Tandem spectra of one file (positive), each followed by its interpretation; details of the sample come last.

{"spectrum": "S1", "charge": "1+", "pepmass": 102.1277, "mz": [51.023,58.065,77.036,78.047,86.011], "I": [0.21,1.00,0.30,0.08,0.18], "ann": ["","C3H8N+ (C3H8 lost)","","",""]}
Ion C6H16N+, likely [M+H]+ of C6H15N; structure open. RT = 3.3 min.
Candidates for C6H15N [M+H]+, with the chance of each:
- Triethylamine, CCN(CC)CC, p=0.30
- 1,3-Dimethylbutylamine, CC(C)CC(C)N, p=0.10
- N,N-dimethylbutylamine, CCCCN(C)C, p=0.08
- hexylamine, CCCCCCN, p=0.07
- none of these, p=0.45

{"spectrum": "S2", "charge": "1+", "pepmass": 102.1277, "mz": [50.013,51.023,58.065,63.929,74.922], "I": [0.04,0.50,1.00,0.21,0.21], "ann": ["","","C3H8N+ (C3H8 lost)","",""]}
Ion C6H16N+, likely [M+H]+ of C6H15N; structure open. Class: Organonitrogen compounds. RT = 2.9 min.
Candidates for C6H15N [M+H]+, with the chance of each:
- Triethylamine, CCN(CC)CC, p=0.38
- 1,3-Dimethylbutylamine, CC(C)CC(C)N, p=0.10
- N,N-dimethylbutylamine, CCCCN(C)C, p=0.07
- none of these, p=0.45

{"spectrum": "S3", "charge": "1+", "pepmass": 330.2983, "mz": [55.055,56.049,57.034,57.071,60.045,67.056,74.060,75.063,81.069,82.074], "I": [0.16,0.14,0.06,0.15,0.53,0.09,1.00,0.12,0.08,0.06], "ann": ["C4H7+","C3H6N+","C3H5O+","C4H9+","C2H6NO+","C5H7+","C3H8NO+","","C6H9+",""]}
Composition C19H40NO3+; not identified further. RT = 3.1 min

{"spectrum": "S4", "charge": "1+", "pepmass": 242.2829, "mz": [55.054,57.071,58.073,61.010,71.085,73.026,84.079,94.054,129.072,215.117], "I": [0.09,1.00,0.05,0.14,0.10,0.12,0.10,0.05,0.07,0.08], "ann": ["C4H7+ (C12H29N lost)","C4H9+ (C12H27N lost)","","","C5H11+ (C11H25N lost)","","","","",""]}
Composition C16H36N+; not identified further. RT = 3.3 min

{"spectrum": "S5", "charge": "1+", "pepmass": 242.2829, "mz": [57.070,71.086,105.072,143.070,148.073,150.083,176.837], "I": [1.00,0.21,0.08,0.05,0.14,0.07,0.13], "ann": ["C4H9+ (C12H27N lost)","C5H11+ (C11H25N lost)","","","","",""]}
Composition C16H36N+; not identified further. Class: Organonitrogen compounds. RT = 3.3 min

{"spectrum": "S6", "charge": "1+", "pepmass": 242.2829, "mz": [57.071,59.067,114.039,118.024], "I": [1.00,0.14,0.04,0.05], "ann": ["C4H9+ (C12H27N lost)","","",""]}
Composition C16H36N+; not identified further. RT = 3.4 min

{"spectrum": "S7", "charge": "1+", "pepmass": 102.1277, "mz": [51.025,57.939,58.066,76.034,77.037], "I": [0.26,0.11,1.00,0.05,0.24], "ann": ["","","C3H8N+ (C3H8 lost)","",""]}
Ion C6H16N+, likely [M+H]+ of C6H15N; structure open. Class: Organonitrogen compounds. RT = 2.9 min.
Candidates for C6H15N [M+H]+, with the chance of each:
- Triethylamine, CCN(CC)CC, p=0.38
- Dipropylamine, CCCNCCC, p=0.10
- 1,3-Dimethylbutylamine, CC(C)CC(C)N, p=0.10
- N,N-dimethylbutylamine, CCCCN(C)C, p=0.08
- none of these, p=0.34

{"spectrum": "S8", "charge": "1+", "pepmass": 330.2983, "mz": [55.054,56.048,57.069,60.044,67.053,71.070,74.059,83.083,91.054,169.101], "I": [0.46,0.20,0.10,0.52,0.13,0.12,1.00,0.14,0.19,0.12], "ann": ["C4H7+","","C4H9+","C2H6NO+","C5H7+","","C3H8NO+","","C7H7+",""]}
Composition C19H40NO3+; not identified further. RT = 3.1 min

{"spectrum": "S9", "charge": "1+", "pepmass": 102.1277, "mz": [51.024,58.065,65.925,72.996,77.027,77.039], "I": [0.24,1.00,0.11,0.07,0.06,0.14], "ann": ["","C3H8N+ (C3H8 lost)","","","",""]}
Ion C6H16N+, likely [M+H]+ of C6H15N; structure open. Class: Organonitrogen compounds. RT = 2.9 min.
Candidates, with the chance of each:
- Triethylamine, CCN(CC)CC as [M+H]+, p=0.40
- trimethyl(propyl)azanium, CCC[N+](C)(C)C as [M]+, p=0.22
- N,N-dimethylbutylamine, CCCCN(C)C as [M+H]+, p=0.05
- diethyl(dimethyl)azanium, CC[N+](C)(C)CC as [M]+, p=0.04
- none of these, p=0.29

{"spectrum": "S10", "charge": "1+", "pepmass": 242.2829, "mz": [55.055,57.070,67.054,71.084,83.069,84.077,146.092], "I": [0.06,1.00,0.18,0.10,0.32,0.07,0.08], "ann": ["C4H7+ (C12H29N lost)","C4H9+ (C12H27N lost)","","C5H11+ (C11H25N lost)","","",""]}
Composition C16H36N+; not identified further. Class: Organonitrogen compounds. RT = 3.4 min

{"spectrum": "S11", "charge": "1+", "pepmass": 242.2829, "mz": [57.070,80.054,81.057,84.082,91.053,109.062,117.051,117.070], "I": [1.00,0.08,0.05,0.05,0.10,0.10,0.12,0.12], "ann": ["C4H9+ (C12H27N lost)","","","","","","",""]}
Composition C16H36N+; not identified further. Class: Organonitrogen compounds. RT = 3.5 min

{"spectrum": "S12", "charge": "1+", "pepmass": 242.2829, "mz": [57.070,58.073,71.085,94.074], "I": [1.00,0.11,0.06,0.06], "ann": ["C4H9+ (C12H27N lost)","","C5H11+ (C11H25N lost)",""]}
Composition C16H36N+; not identified further. Class: Organonitrogen compounds. RT = 3.4 min

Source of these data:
Source given for the study: Marine sponges, algae and tunicates
Study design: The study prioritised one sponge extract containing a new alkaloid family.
Material: marine sponge n-BuOH extract
Extract: n-BuOH partition of EtOH extract
Method: UPLC-QTOF MS/MS, Agilent 6545
Study: Marine Specimens Lab
MassIVE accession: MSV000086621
